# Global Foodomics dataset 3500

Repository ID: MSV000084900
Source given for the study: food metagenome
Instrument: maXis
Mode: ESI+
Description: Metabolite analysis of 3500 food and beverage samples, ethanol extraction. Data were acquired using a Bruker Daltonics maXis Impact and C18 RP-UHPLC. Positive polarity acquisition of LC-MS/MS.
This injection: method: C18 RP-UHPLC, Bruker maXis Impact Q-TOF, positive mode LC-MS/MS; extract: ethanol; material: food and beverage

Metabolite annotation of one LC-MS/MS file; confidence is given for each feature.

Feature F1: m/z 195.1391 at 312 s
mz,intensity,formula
67.0553,21,C5H7+ (C7H12O2 lost)
77.0394,24,C6H5+ (C6H14O2 lost)
79.0550,68,C6H7+ (C6H12O2 lost)
81.0708,80,C6H9+ (C6H10O2 lost)
82.0735,10,
91.0554,100,C7H7+ (C5H12O2 lost)
92.0598,10,
93.0705,46,C7H9+ (C5H10O2 lost)
95.0496,11,C6H7O+ (C6H12O lost)
95.0866,27,C7H11+ (C5H8O2 lost)
105.0460,14,
105.0712,42,C8H9+ (C4H10O2 lost)
107.0497,18,C7H7O+ (C5H12O lost)
107.0869,28,C8H11+ (C4H8O2 lost)
115.0557,11,C9H7+ (C3H12O2 lost)
116.0638,9,
117.0703,16,C9H9+ (C3H10O2 lost)
119.0860,12,C9H11+ (C3H8O2 lost)
129.0717,11,C10H9+ (C2H10O2 lost)
131.0868,20,C10H11+ (C2H8O2 lost)
133.1025,27,C10H13+ (C2H6O2 lost)
135.0456,11,
Result: Composition C12H19O2+; not identified further.

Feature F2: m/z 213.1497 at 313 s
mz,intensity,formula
67.0547,8,C5H7+ (C7H14O3 lost)
69.0703,8,C5H9+ (C7H12O3 lost)
77.0397,13,C6H5+ (C6H16O3 lost)
79.0553,51,C6H7+ (C6H14O3 lost)
81.0708,91,C6H9+ (C6H12O3 lost)
91.0552,100,C7H7+ (C5H14O3 lost)
93.0714,60,C7H9+ (C5H12O3 lost)
95.0856,39,C7H11+ (C5H10O3 lost)
97.0670,11,
105.0711,25,C8H9+ (C4H12O3 lost)
107.0868,41,C8H11+ (C4H10O3 lost)
108.0877,8,
109.0649,10,C7H9O+ (C5H12O2 lost)
115.0551,9,C9H7+ (C3H14O3 lost)
117.0707,24,C9H9+ (C3H12O3 lost)
119.0852,12,
123.0812,14,
131.0872,51,C10H11+ (C2H10O3 lost)
133.1038,9,
135.1205,13,
149.1344,8,C11H17+ (CH2O2 + H2O lost)
169.0770,8,
Result: Composition C12H21O3+; not identified further.
Possible structures for C12H22O4 [M+H-H2O]+ (probability): Dodecanedioic acid, O=C(O)CCCCCCCCCCC(=O)O: 0.13 | none of these: 0.87

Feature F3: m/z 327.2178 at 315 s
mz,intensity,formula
81.0706,100,C6H9+
91.0553,12,C7H7+
93.0712,16,C7H9+
95.0866,30,C7H11+
99.0811,60,C6H11O+
105.0708,25,C8H9+
109.0671,11,
113.0604,11,C6H9O2+
119.0871,14,C9H11+
121.1030,13,C9H13+
123.0815,77,
131.0863,18,C10H11+ (C8H20O5 lost)
133.1017,24,C10H13+ (C8H18O5 lost)
135.1172,16,C10H15+ (C8H16O5 lost)
141.0920,13,C8H13O2+ (C10H18O3 lost)
145.1031,20,C11H13+ (C7H18O5 lost)
147.0815,11,C10H11O+ (C8H20O4 lost)
147.1171,22,C11H15+ (C7H16O5 lost)
149.0977,19,C10H13O+ (C8H18O4 lost)
151.0765,14,C9H11O2+ (C9H20O3 lost)
161.0968,20,C11H13O+ (C7H18O4 lost)
173.1308,18,
Result: C18H31O5+; most likely C18H30O5 as [M+H]+. No structure assigned.

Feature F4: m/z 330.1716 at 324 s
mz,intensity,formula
79.0562,10,
81.0702,10,C6H9+
95.0869,18,C7H11+
107.0502,37,C7H7O+
107.0878,10,
109.1024,10,C8H13+
123.0453,12,C7H7O2+
123.0822,12,
131.0493,26,C9H7O+ (C10H17NO3 lost)
133.0653,50,C9H9O+ (C10H15NO3 lost)
134.0724,11,
135.0800,10,
137.0978,12,C9H13O+ (C10H11NO3 lost)
145.0633,15,
149.0609,19,C9H9O2+ (C10H15NO2 lost)
163.1140,10,C11H15O+ (C8H9NO3 lost)
177.0902,10,
215.0734,15,C16H9N+•
295.1344,100,C19H19O3+ (H2O + NH3 lost)
296.1393,14,
313.1441,74,C19H21O4+ (NH3 lost)
314.1492,15,
Result: Composition C19H24NO4+; not identified further.

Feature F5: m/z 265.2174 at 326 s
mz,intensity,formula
67.0549,15,C5H7+ (C12H22O2 lost)
79.0556,38,C6H7+ (C11H22O2 lost)
81.0711,56,C6H9+ (C11H20O2 lost)
91.0550,71,C7H7+ (C10H22O2 lost)
93.0709,96,C7H9+ (C10H20O2 lost)
95.0858,48,C7H11+ (C10H18O2 lost)
105.0709,89,C8H9+ (C9H20O2 lost)
106.0751,15,
107.0864,70,C8H11+ (C9H18O2 lost)
109.1022,22,C8H13+ (C9H16O2 lost)
117.0722,31,
119.0864,86,C9H11+ (C8H18O2 lost)
121.1029,31,C9H13+ (C8H16O2 lost)
131.0865,56,C10H11+ (C7H18O2 lost)
133.1025,100,C10H13+ (C7H16O2 lost)
135.1178,49,C10H15+ (C7H14O2 lost)
145.1031,60,C11H13+ (C6H16O2 lost)
147.1179,66,C11H15+ (C6H14O2 lost)
159.1177,45,
173.1323,29,
175.1486,33,C13H19+ (C4H10O2 lost)
189.1635,15,
Result: Composition C17H29O2+; not identified further.

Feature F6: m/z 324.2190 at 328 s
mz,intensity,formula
79.0538,9,
81.0706,9,C6H9+
86.0973,51,C5H12N+
91.0540,13,C7H7+
93.0712,18,C7H9+
95.0862,8,C7H11+
97.0654,8,C6H9O+
105.0710,17,C8H9+
107.0488,8,
107.0853,11,
109.0660,31,C7H9O+
119.0863,11,C9H11+
121.1028,9,C9H13+
128.1077,13,C7H14NO+ (C11H16O3 lost)
131.0869,8,C10H11+ (C8H19NO4 lost)
132.1036,20,C6H14NO2+ (C12H16O2 lost)
133.1015,40,C10H13+ (C8H17NO4 lost)
147.1165,16,
151.1132,100,C10H15O+ (C8H15NO3 lost)
152.1147,11,
165.1250,9,
278.2147,18,C17H28NO2+ (CH2O2 lost)
Result: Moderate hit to JA-L-Ile, O=C1CCC(CC(=O)NC(C(=O)O)C(C)CC)C1CC=CCC; C18H29NO4 as [M+H]+. The formula is firmer than the structure.

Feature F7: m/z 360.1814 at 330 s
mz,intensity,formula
99.0818,7,C6H11O+
131.0499,19,C9H7O+
137.0610,22,C8H9O2+
147.0449,27,C9H7O2+
162.0682,10,
163.0762,40,C10H11O2+ (C10H15NO3 lost)
175.0761,12,C11H11O2+ (C9H15NO3 lost)
179.0716,21,C10H11O3+ (C10H15NO2 lost)
189.0922,14,C12H13O2+ (C8H13NO3 lost)
204.1159,29,C13H16O2+•
207.1029,42,C12H15O3+ (C8H11NO2 lost)
227.0721,11,C14H11O3+ (C6H15NO2 lost)
235.0761,12,
245.0822,64,C14H13O4+ (C6H13NO lost)
246.0848,10,
253.0869,34,
257.0833,11,C15H13O4+ (C5H13NO lost)
283.0976,8,C17H15O4+ (C3H11NO lost)
325.1447,57,C20H21O4+ (H2O + NH3 lost)
326.1467,14,
343.1551,100,C20H23O5+ (NH3 lost)
344.1588,21,
Result: C20H26NO5+; most likely C20H22O5 as [M+NH4]+. No structure assigned.
Possible structures for C20H22O5 [M+NH4]+ (probability): Myricatomentogenin, COc1c2ccc(c1O)CCCCC(=O)CCc1ccc(O)c(c1)O2: 0.16 | none of these: 0.84

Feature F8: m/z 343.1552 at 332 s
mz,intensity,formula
103.0555,30,C8H7+
107.0503,27,C7H7O+
119.0504,29,C8H7O+
124.0529,30,C7H8O2+•
131.0500,66,C9H7O+
137.0606,76,C8H9O2+
143.0494,36,C10H7O+
147.0451,77,C9H7O2+ (C11H16O3 lost)
147.0811,28,C10H11O+ (C10H12O4 lost)
157.0659,27,C11H9O+ (C9H14O4 lost)
162.0689,41,C10H10O2+•
163.0760,60,C10H11O2+ (C10H12O3 lost)
175.0766,47,C11H11O2+ (C9H12O3 lost)
189.0924,63,C12H13O2+ (C8H10O3 lost)
204.1155,58,C13H16O2+•
227.0705,41,
235.0767,50,
245.0813,100,C14H13O4+ (C6H10O lost)
253.0870,55,C16H13O3+ (C4H10O2 lost)
257.0818,36,C15H13O4+ (C5H10O lost)
325.1446,57,C20H21O4+ (H2O lost)
343.1541,38,C20H23O5+ precursor
Result: Composition C20H23O5+; not identified further. May be an in-source fragment of F7.

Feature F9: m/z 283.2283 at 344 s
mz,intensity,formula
67.0551,10,C5H7+
79.0545,24,C6H7+
81.0704,24,C6H9+
91.0560,20,
93.0717,26,
95.0864,100,C7H11+ (C10H20O3 lost)
96.0923,7,
105.0714,20,C8H9+ (C9H22O3 lost)
107.0856,14,C8H11+ (C9H20O3 lost)
109.1023,28,C8H13+ (C9H18O3 lost)
119.0858,23,C9H11+ (C8H20O3 lost)
121.1030,33,C9H13+ (C8H18O3 lost)
131.0860,18,C10H11+ (C7H20O3 lost)
133.1021,21,C10H13+ (C7H18O3 lost)
135.1179,16,C10H15+ (C7H16O3 lost)
137.0973,8,C9H13O+ (C8H18O2 lost)
145.1015,11,C11H13+ (C6H18O3 lost)
147.1184,11,C11H15+ (C6H16O3 lost)
175.1510,8,
179.1075,9,
189.1665,9,C14H21+ (C3H10O3 lost)
229.1956,8,C17H25+ (3 H2O lost)
Result: Composition C17H31O3+; not identified further.

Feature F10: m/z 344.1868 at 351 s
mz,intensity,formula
107.0503,10,C7H7O+
121.0658,19,C8H9O+
122.0735,30,C8H10O+•
131.0501,48,C9H7O+
132.0545,5,
135.0814,6,C9H11O+
137.0608,5,C8H9O2+
147.0814,30,C10H11O+ (C10H15NO3 lost)
148.0890,34,C10H12O+•
159.0818,11,C11H11O+ (C9H15NO3 lost)
163.0765,28,C10H11O2+ (C10H15NO2 lost)
163.1125,8,C11H15O+ (C9H11NO3 lost)
188.1203,7,
191.1082,17,C12H15O2+ (C8H11NO2 lost)
206.1307,18,C13H18O2+•
207.1025,6,C12H15O3+ (C8H11NO lost)
229.0870,12,C14H13O3+ (C6H13NO lost)
241.0876,6,C15H13O3+ (C5H13NO lost)
296.1411,9,
309.1488,8,
327.1603,100,C20H23O4+ (NH3 lost)
328.1631,17,
Result: C20H26NO4+; most likely C20H22O4 as [M+NH4]+. No structure assigned.

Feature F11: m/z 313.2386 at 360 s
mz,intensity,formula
67.0554,17,C5H7+
79.0553,49,C6H7+
81.0710,72,C6H9+
91.0552,52,C7H7+
93.0710,95,C7H9+
95.0866,100,C7H11+
105.0710,53,C8H9+
107.0865,82,C8H11+
109.1021,42,C8H13+
117.0708,22,C9H9+ (C9H24O4 lost)
119.0866,55,C9H11+ (C9H22O4 lost)
121.1021,69,C9H13+ (C9H20O4 lost)
131.0867,51,C10H11+ (C8H22O4 lost)
133.1020,49,C10H13+ (C8H20O4 lost)
135.1178,53,C10H15+ (C8H18O4 lost)
145.1021,40,C11H13+ (C7H20O4 lost)
147.1179,47,C11H15+ (C7H18O4 lost)
149.1336,33,C11H17+ (C7H16O4 lost)
159.1178,22,C12H15+ (C6H18O4 lost)
161.1338,20,C12H17+ (C6H16O4 lost)
173.1335,40,
187.1492,20,
Result: Composition C18H33O4+; not identified further.

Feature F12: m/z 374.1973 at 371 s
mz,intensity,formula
103.0549,12,C8H7+
119.0501,36,C8H7O+
120.0540,3,
121.0658,91,C8H9O+
122.0690,7,
131.0498,34,C9H7O+
135.0811,5,C9H11O+
137.0605,78,C8H9O2+
138.0648,7,
147.0449,100,C9H7O2+
148.0482,7,
153.0563,11,C8H9O3+
163.0763,34,C10H11O2+
167.0708,4,C9H11O3+
179.0710,62,C10H11O3+ (C11H17NO2 lost)
180.0746,4,
223.0975,8,C12H15O4+ (C9H13NO lost)
227.0712,10,C14H11O3+ (C7H17NO2 lost)
259.0972,44,C15H15O4+ (C6H13NO lost)
260.1011,7,
307.1339,3,
357.1692,5,
Result: C21H28NO5+; most likely C21H24O5 as [M+NH4]+. No structure assigned.
Possible structures for C21H24O5 [M+NH4]+ (probability): COc1cccc(CCC(=O)C=CCCc2cc(O)c(O)c(OC)c2)c1 (in silico): 0.09 | Gingerenone A, COc1cc(CCC=CC(=O)CCc2ccc(O)c(OC)c2)ccc1O: 0.05 | none of these: 0.86

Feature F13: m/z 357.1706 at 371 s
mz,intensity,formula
103.0555,14,C8H7+
119.0502,45,C8H7O+
120.0532,4,
121.0658,100,C8H9O+
122.0690,8,
123.0412,4,
131.0501,36,C9H7O+
132.0525,3,
135.0814,7,C9H11O+
137.0605,85,C8H9O2+
138.0622,5,
147.0449,92,C9H7O2+
148.0482,8,
153.0555,9,C8H9O3+
163.0757,20,C10H11O2+ (C11H14O3 lost)
179.0711,35,C10H11O3+ (C11H14O2 lost)
196.0535,4,
213.0569,4,C13H9O3+ (C8H16O2 lost)
227.0723,14,C14H11O3+ (C7H14O2 lost)
244.0718,5,
259.0967,29,
260.1003,6,
Result: Composition C21H25O5+; not identified further.

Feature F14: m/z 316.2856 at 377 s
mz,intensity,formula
69.0707,16,C5H9+
79.0560,22,
81.0707,69,C6H9+
91.0554,36,C7H7+
93.0706,48,C7H9+
95.0868,100,C7H11+
99.0812,22,C6H11O+
105.0713,46,C8H9+
107.0852,47,
109.1019,44,C8H13+
113.0969,19,C7H13O+
119.0863,33,C9H11+ (C9H27NO3 lost)
121.1008,22,
123.1179,24,C9H15+ (C9H23NO3 lost)
131.0867,32,C10H11+ (C8H27NO3 lost)
133.1024,36,C10H13+ (C8H25NO3 lost)
135.1184,35,C10H15+ (C8H23NO3 lost)
137.1333,28,C10H17+ (C8H21NO3 lost)
147.1184,49,C11H15+ (C7H23NO3 lost)
149.1330,20,C11H17+ (C7H21NO3 lost)
159.1171,24,C12H15+ (C6H23NO3 lost)
279.2336,36,
Result: Ion formula probably C18H38NO3+.

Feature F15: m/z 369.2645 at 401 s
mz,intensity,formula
91.0554,44,C7H7+
93.0708,80,C7H9+
95.0864,70,C7H11+
105.0708,76,C8H9+
107.0865,73,C8H11+
109.1020,43,C8H13+
117.0697,35,
119.0865,60,C9H11+
121.1022,100,C9H13+
123.0804,44,
131.0861,55,C10H11+
133.1019,99,C10H13+
135.1179,69,C10H15+
145.1022,76,C11H13+
147.1169,56,
149.1339,46,C11H17+
159.1180,58,C12H15+
161.1339,40,C12H17+
173.1350,36,C13H17+ (C8H20O5 lost)
187.1491,73,C14H19+ (C7H18O5 lost)
259.2073,62,C18H27O+ (C3H10O4 lost)
277.2166,52,
Result: Level 3: related to MG 18:3, with +O (+15.9949 Da). That gives C21H36O5 ([M+H]+). The formula is firmer than the structure.

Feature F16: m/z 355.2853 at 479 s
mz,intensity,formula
67.0554,15,C5H7+
79.0554,18,C6H7+
81.0711,72,C6H9+
91.0554,19,C7H7+
93.0700,19,C7H9+
95.0868,100,C7H11+
105.0701,16,C8H9+
107.0861,25,C8H11+
109.1020,47,C8H13+
119.0860,18,C9H11+
121.1037,29,
123.1182,24,C9H15+
133.1016,39,C10H13+
137.1333,28,C10H17+
149.1314,15,
161.1330,39,C12H17+ (C9H22O4 lost)
163.1495,16,C12H19+ (C9H20O4 lost)
175.1484,22,
209.0787,21,
245.2261,22,
263.2371,36,
337.2730,18,
Result: C21H39O4+; most likely C21H38O4 as [M+H]+. No structure assigned.

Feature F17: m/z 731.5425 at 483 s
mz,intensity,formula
197.1214,2,
206.1256,1,
243.1453,1,
319.1968,1,
337.2076,2,
374.2592,17,
374.7605,9,
375.2619,2,
377.2674,100,C21H38NaO4+
378.2708,24,
379.2740,3,
Result: Composition C42H76NaO8+; not identified further.

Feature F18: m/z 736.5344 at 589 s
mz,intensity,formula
123.0429,5,
137.0592,3,
181.0844,2,
184.0762,6,C12H10NO+
193.0851,4,
195.1012,1,
197.0796,2,
207.1024,1,C12H15O3+
209.0781,3,
211.0955,2,
235.1328,1,
237.1117,3,
255.1219,1,
293.1420,1,
311.1470,2,C23H19O+
323.1464,2,C24H19O+
325.1660,2,
357.1514,2,
367.1721,2,
595.4708,2,
733.5187,1,
736.5364,100,C42H75NO7P+ precursor
Result: Level 3: PC O-34:6 | C42H74NO7P | [M+H]+. Only the total of carbons and double bonds is known.

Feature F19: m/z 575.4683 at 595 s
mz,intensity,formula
81.0716,18,C6H9+
93.0707,20,C7H9+
95.0867,29,C7H11+
107.0872,37,C8H11+
109.1023,29,C8H13+
119.0872,11,C9H11+
121.1027,45,C9H13+
123.0427,18,
131.0869,12,C10H11+
133.1021,28,C10H13+
135.1178,47,C10H15+
145.1030,20,C11H13+
147.1184,21,C11H15+
149.1339,34,C11H17+
159.1185,17,C12H15+
161.1342,15,C12H17+
173.1345,20,C13H17+
187.1491,19,C14H19+
259.2068,26,C18H27O+
277.2181,100,C18H29O2+
278.2221,17,
557.4562,11,
Result: Ion formula probably C36H63O5+.

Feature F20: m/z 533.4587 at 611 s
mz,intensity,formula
79.0552,28,C6H7+
81.0715,30,C6H9+
93.0714,48,C7H9+
95.0867,59,C7H11+
97.1028,21,C7H13+
107.0875,70,
109.1027,36,C8H13+
119.0863,27,C9H11+
121.1024,90,C9H13+
123.0426,38,
123.0811,24,
133.1023,45,C10H13+
135.1184,100,C10H15+
137.0587,26,
147.1182,42,C11H15+
149.1344,52,C11H17+
161.1339,20,C12H17+
163.1497,21,C12H19+
175.1494,23,C13H19+
277.2182,68,C18H29O2+
282.2822,35,
531.3712,25,
Result: Composition C34H61O4+; not identified further.

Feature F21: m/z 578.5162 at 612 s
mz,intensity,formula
95.0865,13,C7H11+
107.0864,11,C8H11+
109.1027,11,C8H13+
121.1027,12,C9H13+
123.0432,13,
147.1198,10,
209.0803,11,
237.1105,9,
245.2269,12,C18H29+
262.2552,77,C18H32N+
263.2425,23,
280.2655,62,C18H34NO+
281.2692,13,
298.2771,67,C18H36NO2+
299.2785,15,
316.2851,33,
323.1469,11,
542.4933,25,
543.4978,12,
560.5063,100,C36H66NO3+ (H2O lost)
561.5089,46,
578.5157,14,C36H68NO4+ precursor
Result: Composition C36H68NO4+; not identified further.

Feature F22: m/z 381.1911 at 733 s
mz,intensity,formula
121.0636,51,C6H10NaO+
123.0439,47,
137.0596,27,
179.0696,27,C8H12NaO3+
179.1062,22,C9H16NaO2+
191.0696,18,C9H12NaO3+ (C9H18O4 lost)
193.0860,35,C9H14NaO3+ (C9H16O4 lost)
195.1009,38,C9H16NaO3+ (C9H14O4 lost)
209.0800,100,C9H14NaO4+ (C9H16O3 lost)
223.0938,30,
235.1324,26,C12H20NaO3+ (C6H10O4 lost)
237.1123,52,C11H18NaO4+ (C7H12O3 lost)
251.0894,21,
251.1260,21,C12H20NaO4+ (C6H10O3 lost)
253.1057,25,C11H18NaO5+ (C7H12O2 lost)
267.1264,18,C14H19O5+ (C4H11NaO2 lost)
321.1329,31,C15H22NaO6+ (C3H8O lost)
321.1713,18,
323.1498,24,
379.1762,39,
379.2030,25,
381.1901,55,C18H30NaO7+ precursor
Result: C18H30NaO7+; most likely C18H30O7 as [M+Na]+. No structure assigned.
